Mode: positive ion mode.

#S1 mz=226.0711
85.0287: 33
87.0445: 248 C4H7O2+
96.0447: 142 C5H6NO+
130.0501: 40
140.0341: 999 C6H6NO3+ loss of C4H6O2
208.0598: 61 C10H10NO4+ loss of H2O
226.0704: 448 precursor
Interpretation: Composition C10H12NO5+; not identified further. Eluted at 1.1 min.

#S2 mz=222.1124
58.0657: 153 C3H8N+
59.0735: 12
91.0545: 9
119.0492: 128 C8H7O+
130.0497: 10
135.0443: 10
163.0385: 34 C9H7O3+ loss of C3H9N
176.0548: 26
178.1225: 301 C11H16NO+ loss of CO2
198.9778: 15
222.1122: 999 precursor
Interpretation: Composition C12H16NO3+; not identified further. Eluted at 1.2 min.
Candidates for C12H16NO3 [M]+, with the chance of each: 0.09 C[N+](C)(C)CC(=O)c1ccc(C(=O)O)cc1 (in silico); 0.07 C[N+](C)(C)C(C(=O)O)C(=O)c1ccccc1 (in silico); 0.84 none of these

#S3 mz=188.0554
84.0447: 145 C4H6NO+
114.0551: 267 C5H8NO2+ loss of C2H2O3
124.0757: 31
128.0706: 358
142.0498: 999 C6H8NO3+ loss of CH2O2
142.0861: 256
170.0446: 67 C7H8NO4+ loss of H2O
170.0811: 342
188.0557: 45 precursor
Interpretation: Composition C7H10NO5+; not identified further. Eluted at 1.3 min.
Candidates, with the chance of each: 0.24 Macpca, O=C(O)CC(=O)NC1(C(=O)O)CC1 as [M+H]+; 0.03 CC(O)C(NC(=O)CC(=O)O)C(=O)O as [M+H-H2O]+ (in silico); 0.73 none of these

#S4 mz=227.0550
100.1123: 89
113.9637: 32
114.0914: 22
114.9612: 24
125.0233: 61 C6H5O3+
126.0311: 31
131.9742: 29
147.0441: 42 C9H7O2+ loss of CH4O4
152.0786: 27
163.0389: 37 C9H7O3+ loss of CH2O2 + H2O
167.0698: 64
177.0542: 34
181.0492: 198 C9H9O4+ loss of CH2O2
191.0336: 49 C10H7O4+ loss of 2 H2O
195.0957: 62
209.0442: 628 C10H9O5+ loss of H2O
209.1656: 62
227.0547: 999 precursor
Interpretation: Ion C10H11O6+, likely [M+H]+ of C10H10O6; structure open. Eluted at 1.4 min.

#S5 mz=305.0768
146.0599: 125 C9H8NO+
158.0599: 999 C10H8NO+
173.0707: 137 C10H9N2O+
201.0654: 47 C11H9N2O2+
202.0497: 119 C11H8NO3+
243.0762: 53 C13H11N2O3+ loss of CH2O3
259.0709: 299 C13H11N2O4+ loss of CH2O2
261.0864: 147 C13H13N2O4+ loss of CO2
287.0658: 93 C14H11N2O5+ loss of H2O
305.0756: 73 precursor
Interpretation: Ion C14H13N2O6+, likely [M+H]+ of C14H12N2O6; structure open. Eluted at 1.5 min.

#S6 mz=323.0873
146.0600: 182 C9H8NO+
158.0599: 999 C10H8NO+
173.0708: 140 C10H9N2O+
174.0547: 34
201.0661: 49 C11H9N2O2+
202.0494: 145 C11H8NO3+
243.0768: 63 C13H11N2O3+ loss of CH4O4
259.0711: 329 C13H11N2O4+ loss of CH2O2 + H2O
261.0866: 284 C13H13N2O4+ loss of CH2O3
287.0659: 138 C14H11N2O5+ loss of 2 H2O
305.0763: 325 C14H13N2O6+ loss of H2O
323.0875: 55 precursor
Interpretation: Composition C14H15N2O7+; not identified further. This ion alone may not settle the call. Eluted at 1.5 min.

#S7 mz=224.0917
58.0657: 41 C3H8N+
121.0648: 42 C8H9O+
132.0807: 168 C9H10N+ loss of C2H4O4
165.0544: 162 C9H9O3+ loss of C2H5NO
178.0860: 999 C10H12NO2+ loss of CH2O2
200.9721: 101
224.0942: 117 precursor
Interpretation: Ion C11H14NO4+, likely [M+H]+ of C11H13NO4; structure open. Eluted at 1.6 min.

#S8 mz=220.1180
72.0448: 49 C3H6NO+
90.0553: 999 C3H8NO2+
95.0497: 32 C6H7O+
98.0238: 34 C4H4NO2+
103.0756: 72 C5H11O2+
116.0343: 129 C4H6NO3+
124.0756: 43 C7H10NO+ loss of C2H8O4
142.0860: 32 C7H12NO2+ loss of C2H6O3
174.1121: 36 C8H16NO3+ loss of CH2O2
184.0967: 306 C9H14NO3+ loss of 2 H2O
202.1072: 483 C9H16NO4+ loss of H2O
220.1174: 875 precursor
Interpretation: C9H17NO5, seen as [M+H]+. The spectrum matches pantothenic acid, CC(C)(CO)C(O)C(=O)NCCC(=O)O (MSI level 2). A positional isomer or stereoisomer could give the same spectrum. Eluted at 1.6 min.

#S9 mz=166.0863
120.0808: 999 C8H10N+ loss of CH2O2
131.0491: 33
142.9668: 118
166.0854: 129 precursor
Interpretation: Composition C9H12NO2+; not identified further. Eluted at 1.6 min.

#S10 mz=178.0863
88.0221: 44
105.0699: 39
119.0488: 39
132.0807: 999 C9H10N+ loss of CH2O2
136.0756: 302 C8H10NO+ loss of C2H2O
155.9746: 38
178.0860: 591 precursor
Interpretation: Composition C10H12NO2+; not identified further. Eluted at 1.6 min.

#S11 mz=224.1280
58.0658: 37
121.0649: 43 C8H9O+
132.0807: 182 C9H10N+ loss of C3H8O3
165.0545: 137 C9H9O3+ loss of C3H9N
178.0861: 999 C10H12NO2+ loss of C2H6O
200.9721: 85
224.1278: 689 precursor
Interpretation: Composition C12H18NO3+; not identified further. Eluted at 1.6 min.

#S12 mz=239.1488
89.0601: 999 C4H9O2+
107.0704: 39
133.0858: 471 C6H13O3+
151.0963: 44 C6H15O4+ loss of C4H8O2
177.1119: 55 C8H17O4+ loss of C2H6O2
239.1482: 117 precursor
Interpretation: Composition C10H23O6+; not identified further. Likely class: Organooxygen compounds. Eluted at 1.8 min.

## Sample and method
Species: Solanum capsicoides
Instrument: Q Exactive Plus
Preparation in this study: Herbarium plant material extracted; LC-MS/MS on Q Exactive Plus in positive mode.
Material: herbarium plant specimen
Method: positive mode, Q Exactive Plus
Project: RFA Herbarium Solanum samples 2018
Accession: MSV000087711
